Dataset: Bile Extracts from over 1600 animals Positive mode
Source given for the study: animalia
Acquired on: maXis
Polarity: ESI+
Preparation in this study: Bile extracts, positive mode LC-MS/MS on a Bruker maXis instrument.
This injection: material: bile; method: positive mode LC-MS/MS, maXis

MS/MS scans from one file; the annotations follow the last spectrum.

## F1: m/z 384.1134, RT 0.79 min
136.0713:10 146.0689:5 162.0823:14 188.0637:19 192.0558:27 203.1040:6 206.0691:22 234.0658:15 252.0720:100[C9H10N5O4+ loss of C5H8O4] 253.0762:15
## F2: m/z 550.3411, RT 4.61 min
159.1174:4[C12H15+] 213.1662:6[C13H25S+] 255.2126:4 363.3002:6 381.3147:23[C24H45OS+ loss of C3H7NO7] 382.3235:10 399.3248:100[C24H47O2S+ loss of C3H5NO6] 400.3291:33 417.3329:33 418.3399:13
## F3: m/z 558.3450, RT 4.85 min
126.0271:21 145.1053:17[C8H17S+] 213.1651:18 227.1821:16[C14H27S+] 250.1115:19[C10H20NO4S+] 253.1973:24 379.2976:46[C27H39O+ loss of C2H13NO6S] 475.3372:18[C29H47O5+ loss of H5NO2S] 504.3132:100[C29H46NO4S+ loss of 3 H2O] 505.3159:37
## F4: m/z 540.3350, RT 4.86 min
145.1049:46[C8H17S+] 148.0086:54 159.1183:35 171.1215:31[C10H19S+] 213.1630:35[C16H21+] 255.2067:30 379.2967:79[C27H39O+ loss of C2H11NO5S] 504.3136:100[C29H46NO4S+ loss of 2 H2O] 505.3162:33 538.2494:32
## F5: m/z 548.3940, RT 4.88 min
395.3286:15[C28H43O+ loss of C4H11NO5] 399.3215:26[C27H43O2+ loss of C5H11NO4] 413.3371:13[C28H45O2+ loss of C4H9NO4] 417.3366:12[C27H45O3+ loss of C5H9NO3] 494.3610:29[C32H48NO3+ loss of 3 H2O] 512.3705:37[C32H50NO4+ loss of 2 H2O] 513.3773:16 530.3823:52[C32H52NO5+ loss of H2O] 531.3876:18 548.3935:100[precursor]
## F6: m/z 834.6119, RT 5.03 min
337.2488:7[C24H33O+] 355.1882:5[C22H27O4+] 355.2606:100[C24H35O2+] 356.2662:28 357.2631:6 373.2718:98[C24H37O3+] 374.2768:25 391.2823:6[C24H39O4+] 426.3195:22 427.3237:9
## F7: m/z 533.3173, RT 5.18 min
159.1203:9[C9H19S+] 199.1548:10 213.1685:11[C13H25S+] 227.1781:15[C17H23+] 337.2518:12 381.3147:11[C24H45OS+ loss of C3H4O7] 399.3242:100[C24H47O2S+ loss of C3H2O6] 400.3289:25 417.3304:15 462.2694:27
## F8: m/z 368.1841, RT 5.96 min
226.1272:22 227.0952:81 239.0943:36 240.1015:43[C15H14NO2+ loss of C7H12O2] 241.1109:37 242.1201:51 254.1189:100[C16H16NO2+ loss of C6H10O2] 335.1490:26 353.1614:65 368.1855:25[precursor]
## F9: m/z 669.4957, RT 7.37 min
146.9851:40[C4H4O4P+] 184.0780:11 357.2032:6 464.4455:8 486.3646:18 486.4307:100 487.4333:38 610.4241:48[C32H62NNaO6P+ loss of C3H9N] 611.4135:22[C31H61N2NaO6P+ loss of C4H10] 667.4296:6
## F10: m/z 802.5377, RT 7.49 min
146.9860:34 184.0759:100[C12H10NO+] 313.2767:6 597.4862:8 598.4935:4 619.4691:36 620.4728:17 743.4639:16[C41H69NaO8P+ loss of C3H9N] 744.4686:10 802.5365:16[precursor]
## F11: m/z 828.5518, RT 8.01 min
146.9862:82 184.0775:29[C12H10NO+] 623.5067:20 624.5112:9 645.4835:100 646.4867:51 647.4947:12 769.4753:55[C43H71NaO8P+ loss of C3H9N] 770.4827:27 828.5569:51[precursor]
## F12: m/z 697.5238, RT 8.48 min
146.9830:40 184.0762:65[C12H10NO+] 474.4583:15[C30H61NNaO+] 514.4557:100 515.4609:27 516.4716:13 560.2563:19 638.4475:55[C34H66NNaO6P+ loss of C3H9N] 639.4590:23 697.5258:21[precursor]
## F13: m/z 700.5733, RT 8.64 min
184.0769:31[C12H10NO+] 252.2657:11[C17H34N+] 264.2165:6[C13H30NO4+] 264.2703:100[C18H34N+] 265.2681:15 282.2799:14[C18H36NO+] 355.0635:7 514.4568:14 520.4977:7 638.4456:6

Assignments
F1 (384.1134): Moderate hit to S-N6-succinyladenosine, O=C(O)CC(Nc1ncnc2c1ncn2C1OC(CO)C(O)C1O)C(=O)O; C14H17N5O8 as [M+H]+. The formula is firmer than the structure. Class: Nucleosides, nucleotides, and analogues > Purine nucleosides.
F2 (550.3411): C27H52NO8S+; most likely C27H48O8S as [M+NH4]+. No structure assigned. Likely class: Steroids and steroid derivatives. Confidence 0.95.
Chance of each structure for C27H48O8S [M+NH4]+: 5b-Cyprinol sulfate, CC(CCCC(CO)COS(=O)(=O)O)C1CCC2C3C(O)CC4CC(O)CCC4(C)C3CC(O)C12C 0.30 | CC(CCCC(C)(O)COS(=O)(=O)O)C1CCC2C3C(O)CC4CC(O)CCC4(C)C3CC(O)C12C 0.04 | other 0.66
F3 (558.3450): C29H52NO7S+; most likely C29H51NO7S as [M+H]+. No structure assigned. Likely class: Steroids and steroid derivatives. Confidence 0.90.
Chance of each structure for C29H51NO7S [M+H]+: CC(CCCC(C)C1CCC2C3C(O)CC4CC(O)CCC4(C)C3CC(O)C12C)C(=O)NCCS(=O)(=O)O 0.44 | other 0.56
F4 (540.3350): Ion formula C29H50NO6S+; adduct and structure open. Likely class: Steroids and steroid derivatives. Confidence 0.95.
F5 (548.3940): Tentative composition C32H54NO6+. Confidence 0.56.
F6 (834.6119): Ion formula C48H84NO10+; adduct and structure open. Likely class: Steroids and steroid derivatives.
F7 (533.3173): Level 3: C27H48O8S | [M+H]+ | CC(CCCC(C)(O)COS(=O)(=O)O)C1CCC2C3C(O)CC4CC(O)CCC4(C)C3CC(O)C12C or isomer. Class: Lipids and lipid-like molecules > Steroids and steroid derivatives.
F8 (368.1841): Ion formula C22H26NO4+; adduct and structure open. Confidence 0.91.
F9 (669.4957): C35H71N2NaO6P+; most likely C35H71N2O6P as [M+Na]+. No structure assigned. Likely class: Sphingolipids. Confidence 0.91.
F10 (802.5377): Ion formula C44H78NNaO8P+; adduct and structure open. Likely class: Glycerophospholipids.
F11 (828.5518): Ion formula C46H80NNaO8P+; adduct and structure open. Likely class: Glycerophospholipids. Confidence 0.98.
F12 (697.5238): C37H75N2NaO6P+; most likely C37H75N2O6P as [M+Na]+. No structure assigned.
F13 (700.5733): HexCer 18:1;O2/16:0, C40H77NO8, [M+H]+; hexosylceramide by its class-specific fragments.
